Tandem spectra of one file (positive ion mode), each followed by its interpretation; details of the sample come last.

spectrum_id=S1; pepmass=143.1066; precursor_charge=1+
(83.049,13)(C5H7O+ loss of C3H8O) (83.084,7) (84.089,27) (97.060,15) (97.104,18) (99.043,16)(C5H7O2+ loss of C3H8) (107.085,25)(C8H11+ loss of 2 H2O) (108.092,24) (125.095,77)(C8H13O+ loss of H2O) (143.107,100)(C8H15O2+ (precursor))
Interpretation: Ion C8H15O2+, likely [M+H]+ of C8H14O2; structure open. Estimated probability 0.98. It comes off at 1.3 min.
Ranked candidates for C8H14O2 [M+H]+: 0.43 CCCC1CCCC(=O)O1; 0.08 gamma-Octanolactone, CCCCC1CCC(=O)O1; 0.05 5-butyloxolan-3-one, CCCCC1CC(=O)CO1; 0.44 none of these

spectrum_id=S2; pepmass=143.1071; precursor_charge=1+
(83.052,2) (84.959,3) (85.066,7)(C5H9O+ loss of C3H6O) (91.055,3)(C7H7+ loss of CH8O2) (97.032,2) (97.100,7)(C7H13+ loss of CH2O2) (99.081,2) (107.085,16)(C8H11+ loss of 2 H2O) (108.090,2) (108.974,1)
(109.074,2) (125.097,46)(C8H13O+ loss of H2O) (126.101,4) (127.078,2) (143.108,100)(C8H15O2+ (precursor))
Interpretation: Ion C8H15O2+, likely [M+H]+ of C8H14O2; structure open. Estimated probability 0.94. It comes off at 1.4 min.
Ranked candidates for C8H14O2 [M+H]+: 0.24 CCCC1CCCC(=O)O1; 0.12 gamma-Octanolactone, CCCCC1CCC(=O)O1; 0.64 none of these

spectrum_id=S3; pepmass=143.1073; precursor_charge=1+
(81.067,2) (83.087,3)(C6H11+ loss of C2H4O2) (85.065,8)(C5H9O+ loss of C3H6O) (88.930,2) (97.088,2) (97.102,10)(C7H13+ loss of CH2O2) (97.122,2) (107.086,12)(C8H11+ loss of 2 H2O) (108.090,2) (114.967,2)
(115.076,2)(C6H11O2+ loss of C2H4) (115.110,3) (120.072,3) (125.097,28)(C8H13O+ loss of H2O) (126.100,6) (126.973,2) (127.078,2) (137.996,2) (143.107,100)(C8H15O2+ (precursor))
Interpretation: Ion C8H15O2+, likely [M+H]+ of C8H14O2; structure open. Estimated probability 0.93. It comes off at 1.5 min.
Ranked candidates for C8H14O2 [M+H]+: 0.24 CCCC1CCCC(=O)O1; 0.12 gamma-Octanolactone, CCCCC1CCC(=O)O1; 0.64 none of these

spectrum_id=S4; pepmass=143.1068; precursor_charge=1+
(85.066,25)(C5H9O+ loss of C3H6O) (96.054,15) (97.063,14)(C6H9O+ loss of C2H6O) (97.099,15) (98.108,14) (107.086,34)(C8H11+ loss of 2 H2O) (109.959,10) (125.096,36)(C8H13O+ loss of H2O) (126.997,9) (143.107,100)(C8H15O2+ (precursor))
Interpretation: Ion C8H15O2+, likely [M+H]+ of C8H14O2; structure open. Estimated probability 0.81. It comes off at 1.6 min.
Ranked candidates for C8H14O2 [M+H]+: 0.12 gamma-Octanolactone, CCCCC1CCC(=O)O1; 0.04 4,6-dimethyloxepan-2-one, CC1COC(=O)CC(C)C1; 0.04 2,2,5,5-tetramethyloxolan-3-one, CC1(C)CC(=O)C(C)(C)O1; 0.03 4-hydroxy-6-methylhept-3-en-2-one, CC(=O)C=C(O)CC(C)C; 0.77 none of these

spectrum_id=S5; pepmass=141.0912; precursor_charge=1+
(93.070,15)(C7H9+ loss of CH4O2) (97.065,90)(C6H9O+ loss of C2H4O) (113.096,22)(C7H13O+ loss of CO) (123.079,23)(C8H11O+ loss of H2O) (125.092,18) (138.947,4) (141.092,100)(C8H13O2+ (precursor))
Interpretation: Composition C8H13O2+; not identified further. Estimated probability 0.99. It comes off at 1.7 min.

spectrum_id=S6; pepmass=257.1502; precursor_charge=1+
(83.060,5)(C4H7N2+) (83.086,5)(C6H11+) (84.046,13)(C4H6NO+) (90.095,6) (101.071,9)(C4H9N2O+) (107.047,6)(C2H7N2O3+) (111.082,88)(C7H11O+) (112.081,15) (112.108,5) (117.090,6)(C6H13O2+)
(128.093,9) (128.111,8) (128.953,5) (129.067,46)(C5H9N2O2+) (129.108,5) (130.049,52)(C5H8NO3+) (131.052,7) (145.067,5) (147.077,43)(C5H11N2O3+) (173.060,13)
(194.121,5) (194.150,5) (211.149,13) (221.072,7) (239.098,7) (239.138,16)(C12H19N2O3+ loss of H2O) (240.124,12)(C12H18NO4+ loss of NH3) (257.152,100)(C12H21N2O4+ (precursor))
Interpretation: Ion C12H21N2O4+, likely [M+H]+ of C12H20N2O4; structure open. Estimated probability 0.92. It comes off at 1.9 min.
Ranked candidates for C12H20N2O4 [M+H]+: 0.30 N(2)-[(2E)-3-methylhex-2-enoyl]-glutamine, CCCC(C)=CC(=O)NC(CCC(N)=O)C(=O)O; 0.03 5-amino-2-(hept-2-enoylamino)-5-oxopentanoic acid, CCCCC=CC(=O)NC(CCC(N)=O)C(=O)O (in silico); 0.67 none of these

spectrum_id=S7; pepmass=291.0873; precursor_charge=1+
(119.049,3)(C8H7O+) (123.045,50)(C7H7O2+) (124.047,6) (127.038,2)(C6H7O3+) (139.039,100)(C7H7O3+) (140.044,7) (147.046,13)(C9H7O2+) (148.056,2) (151.039,3)(C8H7O3+) (153.053,3)(C8H9O3+)
(160.060,2) (161.059,4)(C10H9O2+) (165.055,26)(C9H9O3+) (166.062,4) (169.051,4)(C8H9O4+) (181.047,3)(C9H9O4+) (189.057,2) (207.064,11)(C11H11O4+ loss of C4H4O2) (249.074,3)(C13H13O5+ loss of C2H2O) (273.075,5)(C15H13O5+ loss of H2O)
(291.087,72)(C15H15O6+ (precursor))
Interpretation: [M+H]+, C15H14O6, Oc1cc(O)c2c(c1)OC(c1ccc(O)c(O)c1)C(O)C2, epicatechin [level 2] Ambiguous: 3`,4,4`,5,7-Pentahydroxyflavan (Oc1cc(O)c2c(c1)OC(c1ccc(O)c(O)c1)CC2O) fits too. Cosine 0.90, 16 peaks. It comes off at 2.1 min.

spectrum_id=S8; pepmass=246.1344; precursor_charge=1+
(81.069,4) (86.027,8) (86.096,8)(C5H12N+) (86.113,5) (99.082,13)(C6H11O+) (102.055,6)(C4H8NO2+) (104.034,9)(C3H6NO3+) (111.082,4)(C7H11O+) (115.117,4) (119.085,5)(C9H11+)
(132.029,100)(C4H6NO4+) (132.074,4) (133.037,8) (134.033,4) (136.063,5) (183.031,7) (185.082,5)(C9H13O4+ loss of C2H7NO) (195.100,4) (200.128,21)(C10H18NO3+ loss of CH2O2) (201.113,4)
(201.136,6) (203.055,5) (209.081,5) (209.144,4) (211.095,4) (211.133,5) (227.168,4) (246.135,52)(C11H20NO5+ (precursor))
Interpretation: Ion C11H20NO5+, likely [M+H]+ of C11H19NO5; structure open. Estimated probability 0.94. It comes off at 2.1 min.
Ranked candidates for C11H19NO5 [M+H]+: 0.20 CCCCCC(=O)CC(NCC(=O)O)C(=O)O (in silico); 0.80 none of these

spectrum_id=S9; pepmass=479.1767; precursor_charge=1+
(97.029,9)(C5H5O2+) (115.040,8)(C5H7O3+) (133.050,9)(C5H9O4+) (167.071,17)(C9H11O3+) (170.059,8) (178.060,11) (182.059,14) (185.081,64)(C9H13O4+) (186.089,10) (194.057,29)
(195.062,8) (197.080,33)(C10H13O4+) (198.082,7) (209.082,100)(C11H13O4+) (210.085,10) (221.083,9)(C12H13O4+) (227.092,59)(C11H15O5+) (228.094,10) (235.097,8) (236.068,8)
(251.092,16)(C13H15O5+) (263.092,16)(C14H15O5+) (281.102,65)(C14H17O6+) (282.111,9) (299.113,19)(C14H19O7+) (311.114,19)(C15H19O7+) (317.125,14) (347.136,10)
Interpretation: Tentative: Kelampayoside A (C20H30O13, [M+H]+), COc1cc(OC2OC(COC3OCC(O)(CO)C3O)C(O)C(O)C2O)cc(OC)c1OC, or a close isomer. Ambiguous: 2-[(3,4,5-trihydroxyoxan-2-yl)oxymethyl]-6-(3,4,5-trimethoxyphenoxy)oxane-3,4,5-triol (COc1cc(OC2OC(COC3OCC(O)C(O)C3O)C(O)C(O)C2O)cc(OC)c1OC) fits too. It comes off at 2.3 min.

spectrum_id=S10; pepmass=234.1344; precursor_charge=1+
(111.044,9)(C6H7O2+) (155.071,9)(C8H11O3+ loss of C2H9NO2) (173.080,21)(C8H13O4+ loss of C2H7NO) (199.095,4) (217.107,100)(C10H17O5+ loss of NH3) (218.110,15) (234.134,6)(C10H20NO5+ (precursor))
Interpretation: Composition C10H20NO5+; not identified further. Estimated probability 1.00. It comes off at 2.7 min.

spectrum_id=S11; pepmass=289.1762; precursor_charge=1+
(84.045,8)(C4H6NO+) (88.061,5) (95.087,5)(C7H11+) (101.071,12)(C4H9N2O+) (114.093,6)(C6H12NO+) (125.094,15) (129.067,21)(C5H9N2O2+) (130.050,79)(C5H8NO3+) (142.122,9)(C8H16NO+) (147.076,25)(C5H11N2O3+)
(160.137,6) (161.097,5)(C11H13O+) (176.832,6) (202.111,8) (211.134,9)(C12H19O3+ loss of CH6N2O2) (219.125,6)(C10H19O5+ loss of C3H6N2) (243.171,9)(C12H23N2O3+ loss of CH2O2) (245.198,6) (253.147,13) (254.139,44)(C13H20NO4+ loss of H2O + NH3)
(254.173,7) (255.146,9) (267.082,7) (271.164,52)(C13H23N2O4+ loss of H2O) (272.158,9) (273.146,9)(C12H21N2O5+ loss of CH4) (273.152,6) (289.176,100)(C13H25N2O5+ (precursor))
Interpretation: Ion C13H25N2O5+, likely [M+H]+ of C13H24N2O5; structure open. Estimated probability 0.92. It comes off at 2.8 min.
Ranked candidates for C13H24N2O5 [M+H]+: 0.18 5-amino-2-(3-hydroxyoctanoylamino)-5-oxopentanoic acid, CCCCCC(O)CC(=O)NC(CCC(N)=O)C(=O)O (in silico); 0.06 CCCCC(C)(O)CC(=O)NC(CCC(N)=O)C(=O)O; 0.76 none of these

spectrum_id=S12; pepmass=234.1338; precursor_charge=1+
(89.022,9)(C3H5O3+) (107.084,10)(C8H11+) (125.097,10)(C8H13O+) (143.083,10) (155.069,14)(C8H11O3+ loss of C2H9NO2) (155.145,9) (156.069,10) (173.083,31) (175.070,3) (184.141,11)
(191.071,6) (199.093,11) (200.108,11) (203.043,8) (217.108,100)(C10H17O5+ loss of NH3) (217.994,5) (218.017,7) (218.111,22) (221.021,7) (221.042,5)
(234.130,10)
Interpretation: Composition C10H20NO5+; not identified further. Estimated probability 0.95. It comes off at 2.8 min.

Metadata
Organism or sample type: Homo sapiens
MS platform: maXis
Study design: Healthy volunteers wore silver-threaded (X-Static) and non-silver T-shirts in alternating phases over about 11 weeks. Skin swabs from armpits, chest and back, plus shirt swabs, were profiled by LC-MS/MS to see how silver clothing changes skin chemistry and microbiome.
Time: Week 11
Method: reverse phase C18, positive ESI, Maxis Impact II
Material: skin swab, armpit
Clinical group: healthy
Project: Lululemon clothes study
